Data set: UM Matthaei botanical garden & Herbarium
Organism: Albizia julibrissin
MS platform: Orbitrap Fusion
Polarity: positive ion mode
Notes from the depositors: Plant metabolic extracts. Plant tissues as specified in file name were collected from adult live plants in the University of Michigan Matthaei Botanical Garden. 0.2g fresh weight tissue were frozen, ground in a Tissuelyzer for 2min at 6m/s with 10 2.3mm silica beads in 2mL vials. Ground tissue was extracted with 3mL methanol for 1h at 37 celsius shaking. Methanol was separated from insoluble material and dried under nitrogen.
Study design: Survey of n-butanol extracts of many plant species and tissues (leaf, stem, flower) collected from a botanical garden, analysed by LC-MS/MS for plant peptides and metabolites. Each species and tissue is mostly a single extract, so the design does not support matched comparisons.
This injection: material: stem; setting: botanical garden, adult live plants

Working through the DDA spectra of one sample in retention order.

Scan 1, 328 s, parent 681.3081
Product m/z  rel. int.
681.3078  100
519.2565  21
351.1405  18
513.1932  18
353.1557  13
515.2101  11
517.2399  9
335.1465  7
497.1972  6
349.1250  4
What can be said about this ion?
Fragment formulas: 517.2399 C26H38NaO9+, 513.1932 C22H34NaO12+, 353.1557 C16H26NaO7+, 351.1405 C16H24NaO7+. Likely formula C32H50O14 ([M+Na]+, ion C32H50NaO14+). Confidence 0.98.

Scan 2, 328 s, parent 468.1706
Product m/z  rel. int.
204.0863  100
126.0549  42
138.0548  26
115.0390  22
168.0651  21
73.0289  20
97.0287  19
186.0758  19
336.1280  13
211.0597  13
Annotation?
Peaks explained: 204.0863 C8H14NO5+, 138.0548 C7H8NO2+, 126.0549 C6H8NO2+, 115.0390 C5H7O3+. Composition C18H30NO13+; not identified further. Confidence 0.97.

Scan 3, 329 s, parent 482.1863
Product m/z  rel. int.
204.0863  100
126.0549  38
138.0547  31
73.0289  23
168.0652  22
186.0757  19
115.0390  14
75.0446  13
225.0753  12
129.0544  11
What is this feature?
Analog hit: Glycan Le-A Trisaccharide | CC(=O)NC1C(O)OC(CO)C(OC2OC(C)C(O)C(O)C2O)C1OC1OC(CO)C(O)C(O)C1O | [M+H-H2O]+ | delta -30.0106 | -CH2O. 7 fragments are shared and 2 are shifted. That gives C19H32NO13+. The link is tentative.

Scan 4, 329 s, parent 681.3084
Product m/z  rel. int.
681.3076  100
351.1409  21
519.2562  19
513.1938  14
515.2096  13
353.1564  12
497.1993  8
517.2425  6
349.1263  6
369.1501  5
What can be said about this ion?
Assigned ions: 353.1564 C16H26NaO7+, 351.1409 C16H24NaO7+. Likely formula C32H50O14 ([M+Na]+, ion C32H50NaO14+). Confidence 0.98.

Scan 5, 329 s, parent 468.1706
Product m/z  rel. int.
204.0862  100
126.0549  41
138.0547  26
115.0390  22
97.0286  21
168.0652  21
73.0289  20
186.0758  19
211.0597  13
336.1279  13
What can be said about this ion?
Peaks explained: 204.0862 C8H14NO5+, 126.0549 C6H8NO2+. Composition C18H30NO13+; not identified further. Confidence 0.97.

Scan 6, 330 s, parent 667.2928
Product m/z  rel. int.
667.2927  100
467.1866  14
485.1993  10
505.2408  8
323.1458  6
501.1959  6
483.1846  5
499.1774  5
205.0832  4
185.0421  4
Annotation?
Peaks explained: 499.1774 C21H32NaO12+, 467.1866 C21H32NaO10+, 323.1458 C15H24NaO6+. Likely formula C31H48O14 ([M+Na]+, ion C31H48NaO14+). Confidence 0.91.

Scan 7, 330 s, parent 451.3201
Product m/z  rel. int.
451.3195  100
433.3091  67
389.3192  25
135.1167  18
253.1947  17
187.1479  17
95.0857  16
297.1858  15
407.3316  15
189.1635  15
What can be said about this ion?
Fragment formulas: 433.3091 C30H41O2+, 389.3192 C29H41+. Composition C30H43O3+; not identified further. Confidence 1.00.

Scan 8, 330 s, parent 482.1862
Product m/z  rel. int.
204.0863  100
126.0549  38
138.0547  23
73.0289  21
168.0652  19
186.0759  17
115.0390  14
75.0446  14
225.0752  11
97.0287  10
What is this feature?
Fragment formulas: 204.0863 C8H14NO5+, 186.0759 C8H12NO4+, 168.0652 C8H10NO3+, 138.0547 C7H8NO2+, 126.0549 C6H8NO2+, 115.0390 C5H7O3+. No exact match. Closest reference: Glycan Le-A Trisaccharide, CC(=O)NC1C(O)OC(CO)C(OC2OC(C)C(O)C(O)C2O)C1OC1OC(CO)C(O)C(O)C1O ([M+H-H2O]+ 512.1974), shifted by -30.0106 (-CH2O). 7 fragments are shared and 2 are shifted. Ion formula C19H32NO13+. The formula is firmer than the structure.

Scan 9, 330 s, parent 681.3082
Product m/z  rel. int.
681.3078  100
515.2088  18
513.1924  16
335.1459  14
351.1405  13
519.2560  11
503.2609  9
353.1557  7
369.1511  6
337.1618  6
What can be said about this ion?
Main product ions: 515.2088 C22H36NaO12+, 513.1924 C22H34NaO12+, 335.1459 C16H24NaO6+. Likely formula C32H50O14 ([M+Na]+, ion C32H50NaO14+). Confidence 0.96.

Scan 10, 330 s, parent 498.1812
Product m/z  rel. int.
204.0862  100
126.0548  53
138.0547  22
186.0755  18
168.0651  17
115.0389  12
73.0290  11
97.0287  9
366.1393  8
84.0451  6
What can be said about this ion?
Peaks explained: 204.0862 C8H14NO5+, 126.0548 C6H8NO2+. Composition C19H32NO14+; not identified further. Confidence 0.98.

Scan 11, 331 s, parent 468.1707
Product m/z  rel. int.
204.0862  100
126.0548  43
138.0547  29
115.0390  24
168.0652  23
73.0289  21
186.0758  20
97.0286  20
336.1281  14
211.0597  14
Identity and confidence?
Fragments: 204.0862 C8H14NO5+, 126.0548 C6H8NO2+. Composition C18H30NO13+; not identified further. Class: Organooxygen compounds. Confidence 0.97.

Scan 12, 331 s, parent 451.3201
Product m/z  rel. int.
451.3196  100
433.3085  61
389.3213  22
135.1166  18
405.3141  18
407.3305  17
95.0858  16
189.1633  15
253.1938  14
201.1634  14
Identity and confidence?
Fragments: 433.3085 C30H41O2+, 405.3141 C29H41O+, 201.1634 C15H21+, 189.1633 C14H21+, 135.1166 C10H15+, 95.0858 C7H11+. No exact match. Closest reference: Maslinic acid, CC1(C)CCC2(C(=O)O)CCC3(C)C(=CCC4C5(C)CC(O)C(O)C(C)(C)C5CCC43C)C2C1 ([M+H-H2O]+ 455.3520), shifted by -4.0313 (-H4). 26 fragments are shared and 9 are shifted. Ion formula C30H43O3+. Treat the relationship as a lead only.

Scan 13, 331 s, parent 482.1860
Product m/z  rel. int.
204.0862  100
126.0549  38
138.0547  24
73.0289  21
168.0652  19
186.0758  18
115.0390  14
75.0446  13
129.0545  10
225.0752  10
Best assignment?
Main product ions: 204.0862 C8H14NO5+, 168.0652 C8H10NO3+, 138.0547 C7H8NO2+, 126.0549 C6H8NO2+. Level 3: related to the [M+H-H2O]+ ion of Glycan Le-A Trisaccharide, CC(=O)NC1C(O)OC(CO)C(OC2OC(C)C(O)C(O)C2O)C1OC1OC(CO)C(O)C(O)C1O, with -CH2O (-30.0106 Da). (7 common, 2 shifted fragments) That gives C19H32NO13+. The formula is firmer than the structure.

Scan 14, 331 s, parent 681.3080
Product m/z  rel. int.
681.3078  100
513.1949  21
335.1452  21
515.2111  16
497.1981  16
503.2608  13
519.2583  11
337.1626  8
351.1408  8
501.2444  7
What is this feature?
Fragments: 497.1981 C22H34NaO11+, 335.1452 C16H24NaO6+. Composition C32H50NaO14+; not identified further. Confidence 0.91.

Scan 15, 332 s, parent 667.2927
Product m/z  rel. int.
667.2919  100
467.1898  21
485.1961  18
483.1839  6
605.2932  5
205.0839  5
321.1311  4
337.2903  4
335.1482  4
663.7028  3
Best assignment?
Fragment formulas: 605.2932 C30H46NaO11+, 337.2903 C25H37+, 335.1482 C18H23O6+, 321.1311 C15H22NaO6+, 205.0839 C10H14NaO3+. Likely formula C31H48O14 ([M+Na]+, ion C31H48NaO14+). Confidence 0.91.

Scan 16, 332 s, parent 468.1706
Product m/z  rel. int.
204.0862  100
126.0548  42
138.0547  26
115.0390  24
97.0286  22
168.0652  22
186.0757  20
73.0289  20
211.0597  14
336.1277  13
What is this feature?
Fragment formulas: 204.0862 C8H14NO5+, 168.0652 C8H10NO3+, 138.0547 C7H8NO2+, 126.0548 C6H8NO2+, 115.0390 C5H7O3+, 97.0286 C5H5O2+. Composition C18H30NO13+; not identified further. Confidence 0.97.

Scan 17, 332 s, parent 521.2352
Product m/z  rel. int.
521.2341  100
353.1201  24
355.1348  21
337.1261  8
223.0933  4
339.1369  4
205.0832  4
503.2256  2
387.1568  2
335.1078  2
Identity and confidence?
Likely formula C25H38O10 ([M+Na]+, ion C25H38NaO10+). Confidence 0.98.

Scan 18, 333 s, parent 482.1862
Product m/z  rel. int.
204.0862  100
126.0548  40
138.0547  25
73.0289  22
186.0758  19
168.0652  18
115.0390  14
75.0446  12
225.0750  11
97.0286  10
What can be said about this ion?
Peaks explained: 204.0862 C8H14NO5+, 186.0758 C8H12NO4+, 168.0652 C8H10NO3+, 138.0547 C7H8NO2+, 126.0548 C6H8NO2+, 115.0390 C5H7O3+. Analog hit: Glycan Le-A Trisaccharide | CC(=O)NC1C(O)OC(CO)C(OC2OC(C)C(O)C(O)C2O)C1OC1OC(CO)C(O)C(O)C1O | [M+H-H2O]+ | delta -30.0106 | -CH2O. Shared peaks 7, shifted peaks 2. That gives C19H32NO13+. Treat the relationship as a lead only.

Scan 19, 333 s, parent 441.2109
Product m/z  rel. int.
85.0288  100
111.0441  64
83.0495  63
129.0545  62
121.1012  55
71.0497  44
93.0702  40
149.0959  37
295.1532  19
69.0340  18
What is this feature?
Main product ions: 111.0441 C6H7O2+, 85.0288 C4H5O2+. Composition C22H33O9+; not identified further. Confidence 0.98.

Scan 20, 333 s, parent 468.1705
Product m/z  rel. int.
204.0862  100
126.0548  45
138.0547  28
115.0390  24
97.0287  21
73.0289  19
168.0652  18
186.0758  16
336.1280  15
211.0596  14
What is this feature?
Peaks explained: 204.0862 C8H14NO5+, 126.0548 C6H8NO2+. Composition C18H30NO13+; not identified further. Confidence 0.97.

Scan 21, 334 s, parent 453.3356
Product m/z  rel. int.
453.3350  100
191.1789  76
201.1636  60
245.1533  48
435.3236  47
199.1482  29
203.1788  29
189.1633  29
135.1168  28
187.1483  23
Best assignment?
Fragment formulas: 435.3236 C30H43O2+, 245.1533 C16H21O2+, 203.1788 C15H23+, 201.1636 C15H21+, 199.1482 C15H19+, 191.1789 C14H23+. Composition C30H45O3+; not identified further. Confidence 1.00.

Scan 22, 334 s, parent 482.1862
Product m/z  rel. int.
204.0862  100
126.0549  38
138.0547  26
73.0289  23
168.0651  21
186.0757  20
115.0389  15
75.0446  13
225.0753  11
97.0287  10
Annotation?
Assigned ions: 204.0862 C8H14NO5+, 186.0757 C8H12NO4+, 168.0651 C8H10NO3+, 138.0547 C7H8NO2+, 126.0549 C6H8NO2+, 115.0389 C5H7O3+. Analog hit: Glycan Le-A Trisaccharide | CC(=O)NC1C(O)OC(CO)C(OC2OC(C)C(O)C(O)C2O)C1OC1OC(CO)C(O)C(O)C1O | [M+H-H2O]+ | delta -30.0106 | -CH2O. (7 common, 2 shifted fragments) Ion formula C19H32NO13+. The link is tentative.

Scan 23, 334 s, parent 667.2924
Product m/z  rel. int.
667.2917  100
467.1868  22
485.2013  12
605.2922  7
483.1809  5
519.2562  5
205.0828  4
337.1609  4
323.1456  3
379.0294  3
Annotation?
Fragments: 605.2922 C30H46NaO11+, 483.1809 C21H32NaO11+, 467.1868 C21H32NaO10+, 205.0828 C10H14NaO3+. Likely formula C31H48O14 ([M+Na]+, ion C31H48NaO14+). Confidence 0.93.

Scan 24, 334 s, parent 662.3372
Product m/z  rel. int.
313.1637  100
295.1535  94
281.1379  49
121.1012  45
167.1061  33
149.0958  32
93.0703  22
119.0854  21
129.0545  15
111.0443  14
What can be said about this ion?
Fragment formulas: 313.1637 C16H25O6+, 295.1535 C16H23O5+, 281.1379 C15H21O5+. Likely formula C31H48O14 ([M+NH4]+, ion C31H52NO14+). Confidence 0.97.

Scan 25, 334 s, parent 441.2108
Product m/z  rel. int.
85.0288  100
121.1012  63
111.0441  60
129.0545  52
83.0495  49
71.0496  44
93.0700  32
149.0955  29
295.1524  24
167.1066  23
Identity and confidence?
Fragments: 129.0545 C6H9O3+, 121.1012 C9H13+, 111.0441 C6H7O2+, 85.0288 C4H5O2+. Composition C22H33O9+; not identified further. Confidence 0.98.

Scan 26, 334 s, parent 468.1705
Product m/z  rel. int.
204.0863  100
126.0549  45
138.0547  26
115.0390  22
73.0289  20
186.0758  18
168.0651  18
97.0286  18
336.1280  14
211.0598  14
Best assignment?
Fragments: 204.0863 C8H14NO5+, 126.0549 C6H8NO2+. Composition C18H30NO13+; not identified further. Class: Organooxygen compounds. Confidence 0.97.

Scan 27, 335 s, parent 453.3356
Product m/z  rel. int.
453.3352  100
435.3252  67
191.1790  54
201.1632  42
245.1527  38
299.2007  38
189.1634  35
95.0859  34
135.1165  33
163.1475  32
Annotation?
Peaks explained: 435.3252 C30H43O2+, 299.2007 C20H27O2+, 201.1632 C15H21+, 191.1790 C14H23+, 189.1634 C14H21+, 95.0859 C7H11+. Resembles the [M+H-H2O]+ spectrum of Maslinic acid (CC1(C)CCC2(C(=O)O)CCC3(C)C(=CCC4C5(C)CC(O)C(O)C(C)(C)C5CCC43C)C2C1, m/z 455.3520); the precursor differs by -H2. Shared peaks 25, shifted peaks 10. Ion formula C30H45O3+. The link is tentative.

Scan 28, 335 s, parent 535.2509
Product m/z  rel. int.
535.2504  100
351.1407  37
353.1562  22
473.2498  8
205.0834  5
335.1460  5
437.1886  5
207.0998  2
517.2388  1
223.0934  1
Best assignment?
Main product ions: 473.2498 C25H38NaO7+, 353.1562 C16H26NaO7+, 351.1407 C16H24NaO7+. Likely formula C26H40O10 ([M+Na]+, ion C26H40NaO10+). Confidence 0.99.

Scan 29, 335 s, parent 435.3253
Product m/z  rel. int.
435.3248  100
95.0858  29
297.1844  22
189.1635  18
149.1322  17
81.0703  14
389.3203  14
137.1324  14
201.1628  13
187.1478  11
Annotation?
Fragments: 297.1844 C20H25O2+, 189.1635 C14H21+, 95.0858 C7H11+. Composition C30H43O2+; not identified further. Confidence 0.99.

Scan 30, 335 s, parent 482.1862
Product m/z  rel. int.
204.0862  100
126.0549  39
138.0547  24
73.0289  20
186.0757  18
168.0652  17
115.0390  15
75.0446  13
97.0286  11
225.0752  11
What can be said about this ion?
Assigned ions: 204.0862 C8H14NO5+, 126.0549 C6H8NO2+. Composition C19H32NO13+; not identified further. Confidence 1.00.
